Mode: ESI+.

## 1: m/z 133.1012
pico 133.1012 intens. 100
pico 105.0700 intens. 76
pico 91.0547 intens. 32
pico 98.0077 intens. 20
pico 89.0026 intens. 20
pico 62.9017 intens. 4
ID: Ion formula C10H13+; adduct and structure open. Estimated probability 1.00. Retention 4.9 min.
Peaks: 133.1012 C10H13+ (precursor) | 105.0700 C8H9+ (loss of C2H4) | 91.0547 C7H7+ (loss of C3H6)

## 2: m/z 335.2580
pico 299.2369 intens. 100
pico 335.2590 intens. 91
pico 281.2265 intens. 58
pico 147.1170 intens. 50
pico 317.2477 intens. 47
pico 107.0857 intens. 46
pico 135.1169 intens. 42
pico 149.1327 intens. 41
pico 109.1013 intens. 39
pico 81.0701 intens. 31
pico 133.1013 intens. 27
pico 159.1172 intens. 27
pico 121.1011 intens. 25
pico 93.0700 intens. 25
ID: Formula C21H34O3, ion [M+H]+. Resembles 11-Keto-pregnanediol (CC(O)C1CCC2C3CCC4CC(O)CCC4(C)C3C(=O)CC12C) but not peak for peak; possibly an isomer. Retention 4.9 min.
Peaks: 335.2590 C21H35O3+ (precursor) | 317.2477 C21H33O2+ (loss of H2O) | 299.2369 C21H31O+ (loss of 2 H2O) | 281.2265 C21H29+ (loss of 3 H2O) | 159.1172 C12H15+ | 149.1327 C11H17+ | 147.1170 C11H15+ | 135.1169 C10H15+ | 133.1013 C10H13+ | 121.1011 C9H13+ | 109.1013 C8H13+ | 107.0857 C8H11+

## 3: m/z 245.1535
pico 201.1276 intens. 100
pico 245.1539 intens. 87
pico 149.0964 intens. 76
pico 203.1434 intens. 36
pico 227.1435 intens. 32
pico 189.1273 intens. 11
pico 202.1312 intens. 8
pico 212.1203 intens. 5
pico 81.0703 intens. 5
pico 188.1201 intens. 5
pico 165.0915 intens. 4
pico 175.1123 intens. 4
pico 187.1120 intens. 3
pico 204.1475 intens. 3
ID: Ion formula C16H21O2+; adduct and structure open. Estimated probability 1.00. Retention 4.9 min.
Peaks: 245.1539 C16H21O2+ (precursor) | 227.1435 C16H19O+ (loss of H2O) | 203.1434 C14H19O+ (loss of C2H2O) | 201.1276 C14H17O+ (loss of C2H4O) | 189.1273 C13H17O+ (loss of C3H4O) | 149.0964 C10H13O+ (loss of C6H8O) | 81.0703 C6H9+

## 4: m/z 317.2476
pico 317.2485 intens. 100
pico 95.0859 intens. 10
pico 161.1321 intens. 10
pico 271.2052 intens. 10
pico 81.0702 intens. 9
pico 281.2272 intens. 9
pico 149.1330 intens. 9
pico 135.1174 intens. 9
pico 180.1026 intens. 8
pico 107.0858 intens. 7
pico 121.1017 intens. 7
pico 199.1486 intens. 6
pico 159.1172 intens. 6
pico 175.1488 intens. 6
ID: Ion formula C21H33O2+; adduct and structure open. Estimated probability 1.00. Retention 5.0 min.
Peaks: 317.2485 C21H33O2+ (precursor) | 281.2272 C21H29+ (loss of 2 H2O) | 271.2052 C19H27O+ (loss of C2H6O) | 199.1486 C15H19+ | 175.1488 C13H19+ | 161.1321 C12H17+ | 159.1172 C12H15+ | 149.1330 C11H17+ | 135.1174 C10H15+ | 121.1017 C9H13+ | 107.0858 C8H11+ | 95.0859 C7H11+ | 81.0702 C6H9+

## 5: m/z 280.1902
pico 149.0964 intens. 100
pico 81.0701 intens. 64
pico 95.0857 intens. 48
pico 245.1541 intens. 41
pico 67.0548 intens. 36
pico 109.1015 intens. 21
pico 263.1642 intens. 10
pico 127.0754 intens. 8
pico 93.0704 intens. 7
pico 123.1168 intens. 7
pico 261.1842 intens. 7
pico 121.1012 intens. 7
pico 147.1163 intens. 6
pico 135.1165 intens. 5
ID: Ion formula C16H26NO3+; adduct and structure open. Estimated probability 1.00. Retention 5.0 min.
Peaks: 263.1642 C16H23O3+ (loss of NH3) | 245.1541 C16H21O2+ (loss of H2O + NH3) | 149.0964 C10H13O+ | 147.1163 C11H15+ | 135.1165 C10H15+ | 127.0754 C7H11O2+ | 123.1168 C9H15+ | 121.1012 C9H13+ | 109.1015 C8H13+ | 95.0857 C7H11+ | 93.0704 C7H9+ | 81.0701 C6H9+ | 67.0548 C5H7+

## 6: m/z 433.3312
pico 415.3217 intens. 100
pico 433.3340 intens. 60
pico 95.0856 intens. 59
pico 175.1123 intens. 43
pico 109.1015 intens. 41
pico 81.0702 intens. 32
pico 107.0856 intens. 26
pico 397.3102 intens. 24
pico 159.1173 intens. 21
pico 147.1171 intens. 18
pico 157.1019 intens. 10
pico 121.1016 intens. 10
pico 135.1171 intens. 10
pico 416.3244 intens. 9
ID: Ion formula C27H45O4+; adduct and structure open. Estimated probability 1.00. Retention 5.0 min.
Peaks: 433.3340 C27H45O4+ (precursor) | 415.3217 C27H43O3+ (loss of H2O) | 397.3102 C27H41O2+ (loss of 2 H2O) | 175.1123 C12H15O+ | 159.1173 C12H15+ | 157.1019 C12H13+ | 147.1171 C11H15+ | 135.1171 C10H15+ | 121.1016 C9H13+ | 109.1015 C8H13+ | 107.0856 C8H11+ | 95.0856 C7H11+ | 81.0702 C6H9+

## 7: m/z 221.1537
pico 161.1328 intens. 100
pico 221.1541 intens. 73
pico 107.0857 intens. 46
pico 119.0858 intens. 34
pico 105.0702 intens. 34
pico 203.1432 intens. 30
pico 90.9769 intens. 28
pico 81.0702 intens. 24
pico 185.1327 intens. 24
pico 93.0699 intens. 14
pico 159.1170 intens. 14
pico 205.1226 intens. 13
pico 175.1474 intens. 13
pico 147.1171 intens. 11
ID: C14H21O2+; most likely C14H20O2 as [M+H]+. No structure assigned. Estimated probability 0.82. Retention 5.0 min.
Peaks: 221.1541 C14H21O2+ (precursor) | 205.1226 C13H17O2+ (loss of CH4) | 203.1432 C14H19O+ (loss of H2O) | 185.1327 C14H17+ (loss of 2 H2O) | 175.1474 C13H19+ (loss of CH2O2) | 161.1328 C12H17+ (loss of C2H4O2) | 159.1170 C12H15+ (loss of C2H6O2) | 147.1171 C11H15+ (loss of C3H6O2) | 119.0858 C9H11+ | 107.0857 C8H11+ | 105.0702 C8H9+ | 93.0699 C7H9+ | 81.0702 C6H9+

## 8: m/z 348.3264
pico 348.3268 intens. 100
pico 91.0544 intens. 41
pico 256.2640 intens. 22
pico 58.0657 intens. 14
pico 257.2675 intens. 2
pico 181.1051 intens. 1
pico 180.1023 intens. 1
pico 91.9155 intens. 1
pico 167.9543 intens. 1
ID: Ion formula C23H42NO+; adduct and structure open. Estimated probability 1.00. Retention 5.0 min.
Peaks: 348.3268 C23H42NO+ (precursor) | 256.2640 C16H34NO+ (loss of C7H8) | 91.0544 C7H7+ | 58.0657 C3H8N+

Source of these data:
Species: Rattus norvegicus
Acquired on: Q Exactive
Preparation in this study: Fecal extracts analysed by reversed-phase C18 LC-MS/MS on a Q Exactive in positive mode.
Material: feces
Treatment: control diet
Setting: chronic disruption of rhythms
Study: ONR Primary - Rat - fecal
